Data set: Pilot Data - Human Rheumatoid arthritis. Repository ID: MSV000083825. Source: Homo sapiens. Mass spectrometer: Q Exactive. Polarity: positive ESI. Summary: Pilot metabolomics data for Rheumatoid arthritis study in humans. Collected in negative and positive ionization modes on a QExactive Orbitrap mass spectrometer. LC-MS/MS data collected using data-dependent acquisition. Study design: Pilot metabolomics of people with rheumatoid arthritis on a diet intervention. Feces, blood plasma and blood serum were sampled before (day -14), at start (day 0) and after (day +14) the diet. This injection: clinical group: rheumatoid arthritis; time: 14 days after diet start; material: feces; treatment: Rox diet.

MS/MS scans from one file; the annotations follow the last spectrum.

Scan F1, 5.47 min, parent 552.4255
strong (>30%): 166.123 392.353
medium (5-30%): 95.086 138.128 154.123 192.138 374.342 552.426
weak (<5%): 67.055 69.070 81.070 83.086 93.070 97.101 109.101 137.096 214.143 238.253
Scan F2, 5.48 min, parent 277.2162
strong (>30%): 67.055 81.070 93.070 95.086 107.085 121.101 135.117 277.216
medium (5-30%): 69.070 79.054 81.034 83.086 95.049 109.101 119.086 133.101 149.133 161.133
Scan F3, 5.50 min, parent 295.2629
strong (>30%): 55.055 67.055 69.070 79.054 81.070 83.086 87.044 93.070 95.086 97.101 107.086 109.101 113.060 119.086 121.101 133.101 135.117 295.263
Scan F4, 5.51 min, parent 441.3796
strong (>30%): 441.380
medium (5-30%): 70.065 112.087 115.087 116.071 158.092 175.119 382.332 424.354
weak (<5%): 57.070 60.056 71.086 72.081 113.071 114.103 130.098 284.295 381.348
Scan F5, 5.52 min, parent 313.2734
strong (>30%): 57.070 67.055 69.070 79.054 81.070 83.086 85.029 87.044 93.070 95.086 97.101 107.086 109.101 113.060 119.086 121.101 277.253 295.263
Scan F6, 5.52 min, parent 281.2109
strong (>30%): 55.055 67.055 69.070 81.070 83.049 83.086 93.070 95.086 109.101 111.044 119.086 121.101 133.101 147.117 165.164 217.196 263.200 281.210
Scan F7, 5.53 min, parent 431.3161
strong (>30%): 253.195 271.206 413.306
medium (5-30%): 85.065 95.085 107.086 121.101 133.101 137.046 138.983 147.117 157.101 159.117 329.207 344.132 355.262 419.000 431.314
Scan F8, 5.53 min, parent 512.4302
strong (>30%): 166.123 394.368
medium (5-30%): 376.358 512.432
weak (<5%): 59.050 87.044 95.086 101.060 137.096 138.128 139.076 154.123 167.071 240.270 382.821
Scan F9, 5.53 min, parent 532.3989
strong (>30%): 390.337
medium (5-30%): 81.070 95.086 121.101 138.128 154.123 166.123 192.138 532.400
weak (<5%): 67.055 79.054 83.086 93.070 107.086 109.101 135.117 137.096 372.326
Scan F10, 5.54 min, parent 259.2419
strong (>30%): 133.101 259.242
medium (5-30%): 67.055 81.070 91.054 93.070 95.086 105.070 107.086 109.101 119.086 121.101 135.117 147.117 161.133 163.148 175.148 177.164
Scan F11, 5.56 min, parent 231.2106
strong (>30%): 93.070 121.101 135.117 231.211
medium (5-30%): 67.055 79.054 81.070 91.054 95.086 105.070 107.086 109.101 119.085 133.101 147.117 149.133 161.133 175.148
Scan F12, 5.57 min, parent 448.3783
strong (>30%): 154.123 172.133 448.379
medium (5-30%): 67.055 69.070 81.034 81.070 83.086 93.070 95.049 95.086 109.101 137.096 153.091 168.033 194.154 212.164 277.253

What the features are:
F1 (552.4255): Best ion formula, uncertain: C32H58NO6+.
Peak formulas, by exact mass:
- 81.070 C6H9+
- 95.086 C7H11+
- 109.101 C8H13+
- 138.128 C9H16N+
- 154.123 C9H16NO+
- 166.123 C10H16NO+
- 192.138 C12H18NO+
- 374.342 C25H44NO+ (C7H14O5 lost)
- 392.353 C25H46NO2+ (C7H12O4 lost)
- 552.426 C32H58NO6+ precursor
F2 (277.2162): Ion formula C18H29O2+; adduct and structure open. Possibly formed in the source.
Peak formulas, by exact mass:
- 67.055 C5H7+
- 69.070 C5H9+
- 79.054 C6H7+ (C12H22O2 lost)
- 81.034 C5H5O+ (C13H24O lost)
- 81.070 C6H9+ (C12H20O2 lost)
- 83.086 C6H11+ (C12H18O2 lost)
- 93.070 C7H9+ (C11H20O2 lost)
- 95.049 C6H7O+ (C12H22O lost)
- 95.086 C7H11+ (C11H18O2 lost)
- 107.085 C8H11+ (C10H18O2 lost)
- 109.101 C8H13+ (C10H16O2 lost)
- 119.086 C9H11+ (C9H18O2 lost)
- 121.101 C9H13+ (C9H16O2 lost)
- 133.101 C10H13+ (C8H16O2 lost)
- 135.117 C10H15+ (C8H14O2 lost)
- 149.133 C11H17+ (C7H12O2 lost)
- 161.133 C12H17+ (C6H12O2 lost)
- 277.216 C18H29O2+ precursor
F3 (295.2629): Ion formula C19H35O2+; adduct and structure open. Class: Fatty Acyls.
Peak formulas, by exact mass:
- 55.055 C4H7+
- 67.055 C5H7+
- 69.070 C5H9+
- 79.054 C6H7+
- 81.070 C6H9+
- 83.086 C6H11+
- 87.044 C4H7O2+
- 93.070 C7H9+
- 95.086 C7H11+
- 97.101 C7H13+ (C12H22O2 lost)
- 107.086 C8H11+ (C11H24O2 lost)
- 109.101 C8H13+ (C11H22O2 lost)
- 113.060 C6H9O2+ (C13H26 lost)
- 119.086 C9H11+ (C10H24O2 lost)
- 121.101 C9H13+ (C10H22O2 lost)
- 133.101 C10H13+ (C9H22O2 lost)
- 135.117 C10H15+ (C9H20O2 lost)
- 295.263 C19H35O2+ precursor
F4 (441.3796): [M+H]+ of C24H48N4O3; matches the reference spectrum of CCCCCCCCCCCCCCCCCC(=O)NC(CCCN=C(N)N)C(=O)O. Branching and double-bond position are not determined by this spectrum.
Peak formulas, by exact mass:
- 57.070 C4H9+
- 70.065 C4H8N+
- 71.086 C5H11+
- 72.081 C4H10N+
- 112.087 C5H10N3+
- 113.071 C5H9N2O+
- 114.103 C5H12N3+
- 115.087 C5H11N2O+
- 116.071 C5H10NO2+
- 130.098 C5H12N3O+
- 158.092 C6H12N3O2+
- 175.119 C6H15N4O2+
- 284.295 C18H38NO+ (C6H11N3O2 lost)
- 381.348 C23H45N2O2+ (CH4N2O lost)
- 382.332 C23H44NO3+ (CH5N3 lost)
- 424.354 C24H46N3O3+ (NH3 lost)
- 441.380 C24H49N4O3+ precursor
F5 (313.2734): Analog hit: FA 18:1 | [M+H]+ | delta +30.0106 | +CH2O. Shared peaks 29, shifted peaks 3. Formula C19H36O3, [M+H]+. The formula is firmer than the structure.
Peak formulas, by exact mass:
- 57.070 C4H9+
- 67.055 C5H7+
- 69.070 C5H9+
- 79.054 C6H7+
- 81.070 C6H9+
- 83.086 C6H11+
- 87.044 C4H7O2+
- 93.070 C7H9+
- 95.086 C7H11+
- 97.101 C7H13+
- 107.086 C8H11+
- 109.101 C8H13+
- 119.086 C9H11+ (C10H26O3 lost)
- 121.101 C9H13+ (C10H24O3 lost)
- 277.253 C19H33O+ (2 H2O lost)
- 295.263 C19H35O2+ (H2O lost)
F6 (281.2109): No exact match. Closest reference: FA 18:1;O2 ([M+H-H2O]+ 297.2424), shifted by -16.0313 (-CH4). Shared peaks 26, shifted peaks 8. Ion formula C17H29O3+. Treat the relationship as a lead only.
Peak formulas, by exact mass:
- 55.055 C4H7+
- 67.055 C5H7+
- 69.070 C5H9+
- 81.070 C6H9+
- 83.049 C5H7O+ (C12H22O2 lost)
- 83.086 C6H11+ (C11H18O3 lost)
- 93.070 C7H9+ (C10H20O3 lost)
- 95.086 C7H11+ (C10H18O3 lost)
- 109.101 C8H13+ (C9H16O3 lost)
- 119.086 C9H11+ (C8H18O3 lost)
- 121.101 C9H13+ (C8H16O3 lost)
- 133.101 C10H13+ (C7H16O3 lost)
- 147.117 C11H15+ (C6H14O3 lost)
- 263.200 C17H27O2+ (H2O lost)
- 281.210 C17H29O3+ precursor
F7 (431.3161): Ion formula C27H43O4+; adduct and structure open.
Peak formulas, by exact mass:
- 85.065 C5H9O+
- 95.085 C7H11+
- 107.086 C8H11+
- 121.101 C9H13+
- 133.101 C10H13+
- 147.117 C11H15+
- 157.101 C12H13+
- 159.117 C12H15+
- 253.195 C19H25+ (C8H18O4 lost)
- 271.206 C19H27O+ (C8H16O3 lost)
- 355.262 C24H35O2+ (C3H8O2 lost)
- 413.306 C27H41O3+ (H2O lost)
- 431.314 C27H43O4+ precursor
F8 (512.4302): Best ion formula, uncertain: C30H58NO5+.
Peak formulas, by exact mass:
- 138.128 C9H16N+
- 154.123 C9H16NO+
- 166.123 C10H16NO+
- 376.358 C25H46NO+ (C5H12O4 lost)
- 394.368 C25H48NO2+ (C5H10O3 lost)
- 512.432 C30H58NO5+ precursor
F9 (532.3989): Ion formula C32H54NO5+; adduct and structure open.
Peak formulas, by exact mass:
- 67.055 C5H7+
- 81.070 C6H9+
- 95.086 C7H11+
- 121.101 C9H13+
- 138.128 C9H16N+
- 154.123 C9H16NO+
- 166.123 C10H16NO+
- 192.138 C12H18NO+
- 390.337 C25H44NO2+ (C7H10O3 lost)
- 532.400 C32H54NO5+ precursor
F10 (259.2419): Ion formula C19H31+; adduct and structure open.
Peak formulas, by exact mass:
- 67.055 C5H7+ (C14H24 lost)
- 81.070 C6H9+ (C13H22 lost)
- 91.054 C7H7+ (C12H24 lost)
- 93.070 C7H9+ (C12H22 lost)
- 95.086 C7H11+ (C12H20 lost)
- 105.070 C8H9+ (C11H22 lost)
- 107.086 C8H11+ (C11H20 lost)
- 109.101 C8H13+ (C11H18 lost)
- 119.086 C9H11+ (C10H20 lost)
- 121.101 C9H13+ (C10H18 lost)
- 133.101 C10H13+ (C9H18 lost)
- 135.117 C10H15+ (C9H16 lost)
- 147.117 C11H15+ (C8H16 lost)
- 161.133 C12H17+ (C7H14 lost)
- 163.148 C12H19+ (C7H12 lost)
- 175.148 C13H19+ (C6H12 lost)
- 177.164 C13H21+ (C6H10 lost)
- 259.242 C19H31+ precursor
F11 (231.2106): Ion formula C17H27+; adduct and structure open.
Peak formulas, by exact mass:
- 67.055 C5H7+ (C12H20 lost)
- 79.054 C6H7+ (C11H20 lost)
- 81.070 C6H9+ (C11H18 lost)
- 91.054 C7H7+ (C10H20 lost)
- 93.070 C7H9+ (C10H18 lost)
- 95.086 C7H11+ (C10H16 lost)
- 105.070 C8H9+ (C9H18 lost)
- 107.086 C8H11+ (C9H16 lost)
- 109.101 C8H13+ (C9H14 lost)
- 119.085 C9H11+ (C8H16 lost)
- 121.101 C9H13+ (C8H14 lost)
- 133.101 C10H13+ (C7H14 lost)
- 135.117 C10H15+ (C7H12 lost)
- 147.117 C11H15+ (C6H12 lost)
- 149.133 C11H17+ (C6H10 lost)
- 161.133 C12H17+ (C5H10 lost)
- 175.148 C13H19+ (C4H8 lost)
- 231.211 C17H27+ precursor
F12 (448.3783): Ion formula C28H50NO3+; adduct and structure open.
Peak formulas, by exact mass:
- 67.055 C5H7+
- 69.070 C5H9+
- 81.034 C5H5O+
- 81.070 C6H9+
- 83.086 C6H11+
- 93.070 C7H9+
- 95.049 C6H7O+
- 95.086 C7H11+
- 109.101 C8H13+
- 137.096 C9H13O+
- 153.091 C9H13O2+
- 154.123 C9H16NO+
- 172.133 C9H18NO2+
- 194.154 C12H20NO+
- 212.164 C12H22NO2+
- 277.253 C19H33O+ (C9H17NO2 lost)
- 448.379 C28H50NO3+ precursor
